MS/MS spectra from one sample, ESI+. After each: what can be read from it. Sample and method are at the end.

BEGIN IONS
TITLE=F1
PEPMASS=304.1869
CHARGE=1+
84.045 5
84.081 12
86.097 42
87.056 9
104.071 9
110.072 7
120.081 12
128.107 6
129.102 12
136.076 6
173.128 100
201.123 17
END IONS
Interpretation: Ion C13H26N3O5+, likely [M+H]+ of C13H25N3O5; structure open. Estimated probability 0.96. It comes off at 163 s.
Peak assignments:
  201.123: C9H17N2O3+
  173.128: C8H17N2O2+
  136.076: C8H10NO+
  128.107: C7H14NO+
  110.072: C5H8N3+
  104.071: C4H10NO2+
  87.056: C3H7N2O+
  86.097: C5H12N+
  84.081: C5H10N+
  84.045: C4H6NO+

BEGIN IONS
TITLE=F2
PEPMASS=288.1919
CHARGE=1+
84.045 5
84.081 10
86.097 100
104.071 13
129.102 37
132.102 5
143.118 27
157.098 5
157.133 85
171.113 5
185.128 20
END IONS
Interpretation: Ion C13H26N3O4+, likely [M+H]+ of C13H25N3O4; structure open. Likely class: Polypeptides. Estimated probability 0.98. It comes off at 167 s.
Peak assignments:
  185.128: C9H17N2O2+
  171.113: C8H15N2O2+
  157.133: C8H17N2O+
  157.098: C7H13N2O2+
  143.118: C7H15N2O+
  132.102: C6H14NO2+
  104.071: C4H10NO2+
  86.097: C5H12N+
  84.081: C5H10N+
  84.045: C4H6NO+

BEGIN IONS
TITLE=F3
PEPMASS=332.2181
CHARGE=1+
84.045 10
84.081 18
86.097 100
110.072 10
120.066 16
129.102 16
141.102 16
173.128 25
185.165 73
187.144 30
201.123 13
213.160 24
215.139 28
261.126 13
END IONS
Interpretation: Ion C15H30N3O5+, likely [M+H]+ of C15H29N3O5; structure open. Estimated probability 1.00. It comes off at 162 s.
Structure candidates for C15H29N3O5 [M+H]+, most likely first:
  6% Leu-Val-Thr, CC(C)CC(N)C(=O)NC(C(=O)NC(C(=O)O)C(C)O)C(C)C
  4% Val-Ile-Thr, CCC(C)C(NC(=O)C(N)C(C)C)C(=O)NC(C(=O)O)C(C)O
  3% Val-Leu-Thr, CC(C)CC(NC(=O)C(N)C(C)C)C(=O)NC(C(=O)O)C(C)O
  3% Leu-Thr-Val, CC(C)CC(N)C(=O)NC(C(=O)NC(C(=O)O)C(C)C)C(C)O
  84% not listed
Peak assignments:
  215.139: C10H19N2O3+
  213.160: C11H21N2O2+
  201.123: C9H17N2O3+
  187.144: C9H19N2O2+
  185.165: C10H21N2O+
  173.128: C8H17N2O2+
  141.102: C7H13N2O+
  110.072: C5H8N3+
  86.097: C5H12N+
  84.081: C5H10N+
  84.045: C4H6NO+

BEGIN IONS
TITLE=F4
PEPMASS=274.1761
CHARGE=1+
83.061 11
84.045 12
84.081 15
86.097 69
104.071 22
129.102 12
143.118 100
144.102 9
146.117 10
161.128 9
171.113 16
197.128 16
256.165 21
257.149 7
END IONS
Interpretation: Ion C12H24N3O4+, likely [M+H]+ of C12H23N3O4; structure open. Estimated probability 0.98. It comes off at 163 s.
Peak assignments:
  257.149: C12H21N2O4+ (NH3 lost)
  256.165: C12H22N3O3+ (H2O lost)
  197.128: C10H17N2O2+ (C2H7NO2 lost)
  171.113: C8H15N2O2+
  161.128: C7H17N2O2+
  146.117: C7H16NO2+
  144.102: C7H14NO2+
  143.118: C7H15N2O+
  104.071: C4H10NO2+
  86.097: C5H12N+
  84.081: C5H10N+
  84.045: C4H6NO+
  83.061: C4H7N2+

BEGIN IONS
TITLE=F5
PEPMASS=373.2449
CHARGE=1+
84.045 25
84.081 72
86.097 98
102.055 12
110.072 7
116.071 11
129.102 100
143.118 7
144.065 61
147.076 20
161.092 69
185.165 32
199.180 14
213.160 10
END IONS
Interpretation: Ion C17H33N4O5+, likely [M+H]+ of C17H32N4O5; structure open. Estimated probability 0.86. It comes off at 162 s.
Peak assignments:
  213.160: C11H21N2O2+
  199.180: C11H23N2O+
  185.165: C10H21N2O+
  161.092: C6H13N2O3+
  147.076: C5H11N2O3+
  144.065: C6H10NO3+
  143.118: C7H15N2O+
  116.071: C5H10NO2+
  110.072: C5H8N3+
  102.055: C4H8NO2+
  86.097: C5H12N+
  84.081: C5H10N+
  84.045: C4H6NO+

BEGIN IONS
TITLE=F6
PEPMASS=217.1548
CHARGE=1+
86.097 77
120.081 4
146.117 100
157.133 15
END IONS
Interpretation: Ion C10H21N2O3+, likely [M+H]+ of C10H20N2O3; structure open. Likely class: Carboxylic acids and derivatives. Estimated probability 0.99. It comes off at 165 s.
Peak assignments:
  157.133: C8H17N2O+ (C2H4O2 lost)
  146.117: C7H16NO2+ (C3H5NO lost)
  86.097: C5H12N+

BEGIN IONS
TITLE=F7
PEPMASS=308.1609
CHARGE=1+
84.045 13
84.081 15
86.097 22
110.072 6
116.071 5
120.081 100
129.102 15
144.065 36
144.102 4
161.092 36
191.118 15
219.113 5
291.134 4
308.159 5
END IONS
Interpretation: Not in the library, but it fragments like Phe-Gln (NC(=O)CCC(NC(=O)C(N)Cc1ccccc1)C(=O)O) offset by +14.0157 = +CH2. Formula C15H21N3O4, [M+H]+. The link is tentative. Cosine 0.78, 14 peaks. It comes off at 162 s.
Peak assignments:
  308.159: precursor
  291.134: C15H19N2O4+ (NH3 lost)
  219.113: C12H15N2O2+ (C3H7NO2 lost)
  191.118: C11H15N2O+
  161.092: C6H13N2O3+
  144.102: C7H14NO2+
  144.065: C6H10NO3+
  86.097: C5H12N+
  84.081: C5H10N+
  84.045: C4H6NO+

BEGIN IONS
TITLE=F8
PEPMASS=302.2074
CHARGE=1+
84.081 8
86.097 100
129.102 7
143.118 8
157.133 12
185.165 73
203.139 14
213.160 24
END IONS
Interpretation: Ion C14H28N3O4+, likely [M+H]+ of C14H27N3O4; structure open. Likely class: Polypeptides. Estimated probability 0.97. It comes off at 166 s.
Peak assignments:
  213.160: C11H21N2O2+ (C3H7NO2 lost)
  203.139: C9H19N2O3+ (C5H9NO lost)
  185.165: C10H21N2O+
  157.133: C8H17N2O+
  143.118: C7H15N2O+
  86.097: C5H12N+
  84.081: C5H10N+

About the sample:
Study organism: Lingulodinium
Acquired on: Q Exactive
Preparation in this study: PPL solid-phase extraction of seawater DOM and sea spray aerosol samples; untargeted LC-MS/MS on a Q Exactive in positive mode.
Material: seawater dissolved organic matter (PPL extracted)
Method: positive mode
Setting: coastal pier, red tide bloom
Study: Environmental Metabolomics from Red Tide, Spring 2020 at Scripps Pier (San Diego, Southern California), TOM + SSA
